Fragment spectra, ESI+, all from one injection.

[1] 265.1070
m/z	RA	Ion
99.044	5	C5H7O2+
101.060	3
107.086	3
115.054	3
117.070	13	C9H9+
121.101	4
123.081	3
125.060	3
131.085	2
145.065	46	C10H9O+
146.068	6
147.080	3
149.096	5	C10H13O+
155.060	3
156.056	3
159.080	3
167.107	5	C10H15O2+
173.060	100	C11H9O2+
174.063	15
175.076	3
187.075	4
189.127	3
190.062	25	C11H10O3+•
191.066	4
191.106	5	C12H15O2+
203.070	16	C12H11O3+
204.074	3
205.086	76	C12H13O3+
206.089	12
207.137	3
209.117	29	C12H17O3+
217.086	53	C13H13O3+
218.089	10
231.138	3
235.096	7	C13H15O4+
249.148	8
Interpretation: The ion is C14H17O5+. RT = 2.7 min

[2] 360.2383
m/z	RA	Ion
76.040	65	C2H6NO2+
79.055	12	C6H7+
81.070	37	C6H9+
85.065	100	C5H9O+
93.070	18	C7H9+
95.086	40	C7H11+
105.070	14	C8H9+
107.086	23	C8H11+
109.101	23	C8H13+
111.081	12	C7H11O+
119.086	16	C9H11+
121.101	27
125.096	11
131.087	12
133.101	18	C10H13+
135.117	15	C10H15+
145.101	11	C11H13+
147.117	32	C11H15+
161.060	10	C10H9O2+
163.075	10	C10H11O2+
165.127	16	C11H17O+
167.070	26	C9H11O3+
181.050	16	C9H9O4+
181.086	33	C10H13O3+
189.091	28	C12H13O2+
201.148	14	C11H21O3+
215.179	14	C16H23+
231.174	13	C16H23O+
233.190	16	C16H25O+
240.159	42	C13H22NO3+
249.185	29	C16H25O2+
251.200	16	C16H27O2+
285.111	11
308.222	13
324.217	30	C18H30NO4+
326.232	20
Interpretation: C18H34NO6+; most likely C18H33NO6 as [M+H]+. No structure assigned. Likely class: Carboxylic acids and derivatives. RT = 2.7 min

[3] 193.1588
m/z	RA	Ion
79.055	8	C6H7+
81.070	15	C6H9+
83.050	12	C5H7O+
91.055	8	C7H7+
93.070	20	C7H9+
95.050	8	C6H7O+
95.086	34	C7H11+
99.044	19
105.070	31	C8H9+
107.086	38	C8H11+
109.065	19	C7H9O+
109.101	47	C8H13+
111.081	7	C7H11O+
119.086	55	C9H11+
121.101	23
123.081	20
131.086	7	C10H11+
133.065	24
133.101	42	C10H13+
134.105	12
135.044	16
135.081	21
135.117	100	C10H15+
136.120	10
137.096	33	C9H13O+
147.117	9	C11H15+
149.096	12	C10H13O+
149.132	14	C11H17+
151.112	11	C10H15O+
159.117	7	C12H15+
161.060	30
175.112	7
175.148	42	C13H19+
176.151	7
177.127	7	C12H17O+
193.159	63	C13H21O+ (precursor)
Interpretation: The ion is C13H21O+. RT = 2.7 min

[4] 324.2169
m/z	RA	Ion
76.040	100	C2H6NO2+
79.055	21	C6H7+
81.070	63	C6H9+
83.050	16	C5H7O+
83.086	34	C6H11+
85.065	23	C5H9O+
93.070	41	C7H9+
95.050	22	C6H7O+
95.086	76	C7H11+
97.065	21	C6H9O+
99.044	27	C5H7O2+
105.070	19	C8H9+
107.086	42	C8H11+
109.065	25	C7H9O+
109.101	53	C8H13+
111.081	39	C7H11O+
119.086	31	C9H11+
121.101	49
123.081	29
123.117	19	C9H15+
125.096	26
131.086	17	C10H11+
133.101	40	C10H13+
135.081	16
135.117	26	C10H15+
137.096	33	C9H13O+
145.101	20	C11H13+
147.117	32	C11H15+
149.096	21	C10H13O+
159.117	16	C12H15+
181.049	20	C9H9O4+
215.179	16	C16H23+
233.190	20	C16H25O+
249.185	56	C16H25O2+
251.200	49	C16H27O2+
280.227	17	C17H30NO2+
Interpretation: The ion is C18H30NO4+. Likely class: Carboxylic acids and derivatives. Possibly an in-source product of scan 2. RT = 2.8 min

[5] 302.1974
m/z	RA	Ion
93.070	5	C7H9+
95.086	7	C7H11+
97.065	19	C6H9O+
99.044	9	C5H7O2+
101.060	5	C5H9O2+
107.086	7	C8H11+
111.081	7	C7H11O+
121.101	7
123.081	10
125.060	6	C7H9O2+
125.096	8
127.112	9	C8H15O+
137.060	9	C8H9O2+
141.091	7	C8H13O2+
149.096	7	C10H13O+
155.107	10	C9H15O2+
163.112	10	C11H15O+
167.107	19	C10H15O2+
181.122	9	C11H17O2+
184.170	100	C11H22NO+
185.117	6	C10H17O3+
189.112	6	C9H17O4+
189.127	8	C13H17O+
191.106	11	C12H15O2+
197.117	6	C11H17O3+
207.138	8	C13H19O2+
209.117	76	C12H17O3+
210.120	13
231.138	10	C15H19O2+
245.069	7
249.148	40	C15H21O3+
249.185	9
250.152	8
267.159	73	C15H23O4+
267.194	7
268.162	16
Interpretation: The ion is C15H28NO5+. RT = 2.8 min

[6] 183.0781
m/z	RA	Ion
81.070	2
93.070	2
95.050	6	C6H7O+
95.086	2
97.065	3
98.985	100	H4O4P+
99.044	2
99.081	2
107.086	1
109.101	2
116.995	2
119.086	1
121.101	1
123.044	8
123.081	3
123.117	1
124.048	1
125.060	4
127.016	42	C2H8O4P+
128.019	1
137.096	2
140.047	2
155.047	14	C4H12O4P+
155.069	3
165.091	3
183.078	2	C6H16O4P+ (precursor)
Interpretation: C6H15O4P, seen as [M+H]+; assigned to Triethyl phosphate, CCOP(=O)(OCC)OCC. Likely class: Organic phosphoric acids and derivatives. RT = 2.8 min.
Chance of each structure for C6H15O4P [M+H]+: Triethyl phosphate, CCOP(=O)(OCC)OCC: 96%; not listed: 4%

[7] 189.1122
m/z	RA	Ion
79.055	7	C6H7+
81.070	8	C6H9+
83.050	2
83.086	30	C6H11+
84.089	3
85.065	1
91.055	2
93.070	5	C7H9+
97.102	100	C7H13+
98.105	9
101.096	2
105.070	2
107.086	23	C8H11+
108.089	3
111.081	3
117.070	1
119.086	2
125.096	100
126.099	12
131.086	2
133.065	1
133.101	6
135.080	7
143.107	5	C8H15O2+
145.101	2
147.081	1
149.096	1
153.091	6	C9H13O2+
171.102	7	C9H15O3+
173.132	2
189.112	41	C9H17O4+ (precursor)
Interpretation: The ion is C9H17O4+. Likely class: Fatty Acyls. RT = 2.8 min

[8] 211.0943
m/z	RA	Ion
81.070	13	C6H9+
93.070	18	C7H9+
95.050	12	C6H7O+
95.086	20	C7H11+
97.066	8
98.985	59
99.044	38	C5H7O2+
105.034	11	C7H5O+
105.070	14	C8H9+
107.086	25	C8H11+
109.065	23	C7H9O+
109.101	29	C8H13+
111.082	8
119.086	16	C9H11+
121.103	9
123.081	17
125.060	9	C7H9O2+
125.098	14
133.103	21
135.080	24
135.117	21
137.098	12
149.060	21
149.096	8
151.077	11
151.112	14
153.091	49	C9H13O2+
165.093	8
166.125	24
167.070	30
175.112	11
175.148	10
179.070	29
193.086	10
193.122	19
211.094	100	C9H16NaO4+ (precursor)
Interpretation: C9H16NaO4+; most likely C9H16O4 as [M+Na]+. No structure assigned. Likely class: Fatty Acyls. Another ion of the same compound would help confirm this. RT = 2.8 min

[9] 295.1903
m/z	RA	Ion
81.070	16	C6H9+
93.070	29	C7H9+
95.050	13	C6H7O+
95.086	39	C7H11+
97.066	13
99.044	63	C5H7O2+
99.081	19	C6H11O+
105.070	19	C8H9+
107.049	52	C7H7O+
107.086	35	C8H11+
109.065	33	C7H9O+
109.101	16	C8H13+
111.081	20	C7H11O+
119.086	22	C9H11+
121.101	18
123.081	28
125.096	47
127.075	14	C7H11O2+
133.065	100	C9H9O+
133.101	35	C10H13+
135.080	43
137.096	20	C9H13O+
141.091	19	C8H13O2+
145.101	15	C11H13+
149.096	18	C10H13O+
149.134	21
153.091	21	C9H13O2+
157.101	15	C12H13+
159.117	34	C12H15+
173.132	30	C13H17+
193.122	14	C12H17O2+
199.148	16	C15H19+
201.130	18
201.164	20	C15H21+
211.133	15	C12H19O3+
259.210	15
Interpretation: C17H27O4+; most likely C17H26O4 as [M+H]+. No structure assigned. RT = 2.8 min

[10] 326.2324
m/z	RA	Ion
76.040	100	C2H6NO2+
79.055	13	C6H7+
81.070	58	C6H9+
83.086	14	C6H11+
85.065	7	C5H9O+
93.070	21	C7H9+
95.086	79	C7H11+
96.089	7
97.102	11	C7H13+
107.086	23	C8H11+
109.101	66	C8H13+
110.105	7
111.081	9	C7H11O+
119.086	11	C9H11+
121.101	28
123.117	22	C9H15+
125.096	12
131.085	8	C10H11+
133.101	18	C10H13+
135.117	20	C10H15+
137.096	8	C9H13O+
145.101	14	C11H13+
147.117	8	C11H15+
149.132	13	C11H17+
151.112	7	C10H15O+
159.117	11	C12H15+
173.132	8	C13H17+
215.179	24	C16H23+
233.190	35	C16H25O+
234.193	7
251.200	91	C16H27O2+
252.204	20
269.211	9	C16H29O3+
280.227	26	C17H30NO2+
308.222	20	C18H30NO3+
326.233	37	C18H32NO4+ (precursor)
Interpretation: The ion is C18H32NO4+. Likely class: Carboxylic acids and derivatives. RT = 2.9 min

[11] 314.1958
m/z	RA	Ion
76.040	23	C2H6NO2+
81.070	17	C6H9+
83.086	8	C6H11+
93.070	11	C7H9+
95.050	6	C6H7O+
95.086	29	C7H11+
97.066	6
99.044	20	C5H7O2+
105.070	9	C8H9+
107.049	100	C7H7O+
107.087	12
109.065	9	C7H9O+
109.102	13	C8H13+
111.081	8	C7H11O+
119.087	9
121.101	14
123.081	11
131.087	7
133.065	60	C9H9O+
133.101	8	C10H13+
135.117	8	C10H15+
145.103	7
149.060	33	C9H9O2+
151.039	8	C8H7O3+
175.148	7	C13H19+
177.164	10	C13H21+
187.148	15	C14H19+
191.109	7
203.146	9
205.159	11	C14H21O+
221.153	13	C14H21O2+
223.169	13	C14H23O2+
250.180	6	C15H24NO2+
280.195	9
296.186	7	C16H26NO4+
298.201	27
Interpretation: The ion is C16H28NO5+. RT = 2.9 min

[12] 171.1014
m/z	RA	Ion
79.055	18	C6H7+
81.070	20	C6H9+
83.050	8	C5H7O+
83.086	59	C6H11+
84.089	4
85.029	4	C4H5O2+
89.071	13
91.055	4
93.070	11	C7H9+
95.050	4	C6H7O+
95.086	11	C7H11+
97.065	3
97.102	100	C7H13+
98.105	8
99.044	3
99.081	2
101.060	3
101.097	3
107.086	27	C8H11+
108.089	3
109.065	3
109.101	8	C8H13+
111.081	7	C7H11O+
117.070	3
119.086	4
125.096	35
126.100	3
131.086	4
135.080	5
137.096	6
139.039	2
145.065	2
145.101	3
148.977	4
153.091	5	C9H13O2+
155.107	19
Interpretation: The ion is C9H15O3+. RT = 2.9 min

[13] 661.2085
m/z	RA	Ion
81.035	4
81.071	1
83.050	2
93.071	2
95.051	2
95.086	2
109.030	2
123.045	1
137.060	4	C8H9O2+
140.047	5
149.060	7	C9H9O2+
151.039	14	C8H7O3+
151.077	2
152.044	2
155.072	4
167.072	2
177.055	36	C10H9O3+
178.058	4
181.028	3
181.049	100	C9H9O4+
182.053	12
199.060	7	C9H11O5+
209.082	1
273.112	6	C16H17O4+
298.206	2
299.206	1
300.194	1
301.106	8
302.113	1
319.123	2
325.091	5
326.238	1
343.109	3
400.200	5
416.179	2
447.356	2
Interpretation: C32H37O15+; most likely C32H36O15 as [M+H]+. No structure assigned. RT = 2.9 min

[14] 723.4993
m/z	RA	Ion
76.040	28	C2H6NO2+
79.055	2
81.070	11	C6H9+
83.086	2
93.070	3
95.086	18	C7H11+
107.086	4	C8H11+
109.101	17	C8H13+
121.101	6
123.117	6	C9H15+
131.086	2
133.101	4
135.117	7	C10H15+
145.101	4
147.117	2
149.132	5	C11H17+
159.117	4	C12H15+
173.132	2
214.144	3
215.179	12	C16H23+
216.183	3
233.190	19	C16H25O+
234.193	3
251.200	43	C16H27O2+
252.204	8
269.211	6	C16H29O3+
280.227	14	C17H30NO2+
281.230	3
308.222	31	C18H30NO3+
309.225	7
326.232	100	C18H32NO4+
327.236	21
344.243	17	C18H34NO5+
345.246	4
362.253	14	C18H36NO6+
363.257	3
Interpretation: The ion is C36H71N2O12+. RT = 2.9 min.
Chance of each structure for C18H35NO6 [2M+H]+: O=C(O)CNC(=O)CCCCCCCC(O)C(O)CCCCCCO (in silico): 13%; not listed: 87%

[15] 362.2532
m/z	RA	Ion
76.040	100	C2H6NO2+
79.055	9	C6H7+
81.070	48	C6H9+
83.086	11	C6H11+
93.070	17	C7H9+
95.086	70	C7H11+
97.102	9	C7H13+
107.086	19	C8H11+
109.101	66	C8H13+
110.105	7
119.086	10	C9H11+
121.101	25
123.117	23	C9H15+
125.096	9
131.086	8	C10H11+
133.101	15	C10H13+
135.117	22	C10H15+
139.112	7	C9H15O+
145.101	12	C11H13+
147.117	7	C11H15+
149.132	14	C11H17+
159.117	12	C12H15+
173.132	9	C13H17+
215.179	34	C16H23+
216.183	7
233.190	43	C16H25O+
234.193	9
251.200	96	C16H27O2+
252.204	20
269.211	12	C16H29O3+
280.227	28	C17H30NO2+
281.231	7
308.222	40	C18H30NO3+
309.225	11
326.232	74	C18H32NO4+
327.236	20
Interpretation: C18H36NO6+; most likely C18H35NO6 as [M+H]+. No structure assigned. Likely class: Carboxylic acids and derivatives. RT = 2.9 min.
Chance of each structure for C18H35NO6 [M+H]+: O=C(O)CNC(=O)CCCCCCCC(O)C(O)CCCCCCO (in silico): 16%; not listed: 84%

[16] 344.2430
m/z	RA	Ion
76.040	100	C2H6NO2+
79.055	11	C6H7+
81.070	53	C6H9+
83.086	13	C6H11+
93.070	22	C7H9+
95.086	74	C7H11+
107.086	19	C8H11+
109.101	64	C8H13+
119.086	11	C9H11+
121.101	27
123.118	21
125.098	9
131.087	9
133.065	12	C9H9O+
133.103	14
135.117	25	C10H15+
137.060	56	C8H9O2+
145.103	11
147.117	9	C11H15+
149.133	13	C11H17+
159.117	11	C12H15+
163.075	26	C10H11O2+
173.135	9
181.049	17	C9H9O4+
182.053	22
215.179	32	C16H23+
233.190	41	C16H25O+
234.193	9
251.200	86	C16H27O2+
252.204	19
269.211	9	C16H29O3+
280.227	25	C17H30NO2+
308.221	32	C18H30NO3+
309.225	9
326.232	61	C18H32NO4+
327.235	17
Interpretation: The ion is C18H34NO5+. Likely class: Carboxylic acids and derivatives. RT = 2.9 min

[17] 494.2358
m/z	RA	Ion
85.029	1	C4H5O2+
89.060	6
95.050	1
102.068	1
105.070	2	C8H9+
107.049	100	C7H7O+
108.053	8
121.065	3	C8H9O+
133.065	65	C9H9O+
134.068	7
149.060	9	C9H9O2+
151.039	1
165.091	4	C10H13O2+
177.091	12	C11H13O2+
178.094	2
191.106	13	C12H15O2+
192.110	2
279.138	3
297.148	20	C19H21O3+
298.152	6
315.159	5	C19H23O4+
316.162	1
447.345	2
Interpretation: Putatively 1,7-bis(4-hydroxyphenyl)-5-[(2R,3R,4S,5S,6R)-3,4,5-trihydroxy-6-(hydroxymethyl)oxan-2-yl]oxyheptan-3-one (C25H32O9, [M+NH4]+): O=C(CCc1ccc(O)cc1)CC(CCc1ccc(O)cc1)OC1OC(CO)C(O)C(O)C1O Isomers are not excluded. (Phenylpropanoids and polyketides > Diarylheptanoids). RT = 2.9 min

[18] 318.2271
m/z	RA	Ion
76.040	100	C2H6NO2+
77.043	3
79.055	3
81.070	17	C6H9+
83.086	4	C6H11+
85.065	4
91.055	3
93.070	6	C7H9+
95.086	24	C7H11+
96.089	2
97.065	3
97.102	4
99.081	4	C6H11O+
105.070	3
107.086	13	C8H11+
109.101	24	C8H13+
110.105	3
111.081	3
119.086	8	C9H11+
121.101	7
123.117	13	C9H15+
125.096	2
133.101	13	C10H13+
135.117	3
147.117	7	C11H15+
149.133	2
161.132	5	C12H17+
189.164	43	C14H21+
190.167	8
207.174	30	C14H23O+
208.178	6
236.201	5	C15H26NO+
282.206	46	C16H28NO3+
283.210	10
300.217	8	C16H30NO4+
301.220	2
Interpretation: C16H32NO5+; most likely C16H31NO5 as [M+H]+. No structure assigned. Likely class: Carboxylic acids and derivatives. RT = 2.9 min

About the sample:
Organism or sample type: Homo sapiens
Acquired on: Q Exactive
Preparation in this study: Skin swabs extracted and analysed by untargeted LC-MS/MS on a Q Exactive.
Sample: material: skin swab
Study: MS Person Group 2
